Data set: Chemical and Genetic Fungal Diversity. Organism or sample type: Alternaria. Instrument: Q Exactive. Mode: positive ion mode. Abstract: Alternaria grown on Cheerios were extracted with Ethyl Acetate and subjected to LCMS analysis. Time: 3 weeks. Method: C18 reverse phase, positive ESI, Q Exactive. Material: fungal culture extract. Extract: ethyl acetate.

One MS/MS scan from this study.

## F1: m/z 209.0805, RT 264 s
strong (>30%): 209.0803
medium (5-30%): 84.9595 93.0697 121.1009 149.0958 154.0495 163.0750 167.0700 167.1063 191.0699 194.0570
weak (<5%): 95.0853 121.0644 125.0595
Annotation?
Likely formula C11H12O4 ([M+H]+, ion C11H13O4+).
Peak formulas, by exact mass: 93.0697 = C7H9+; 95.0853 = C7H11+; 121.0644 = C8H9O+; 121.1009 = C9H13+; 125.0595 = C7H9O2+; 163.0750 = C10H11O2+; 167.0700 = C9H11O3+; 191.0699 = C11H11O3+; 194.0570 = C10H10O4+•; 209.0803 = C11H13O4+ (precursor)
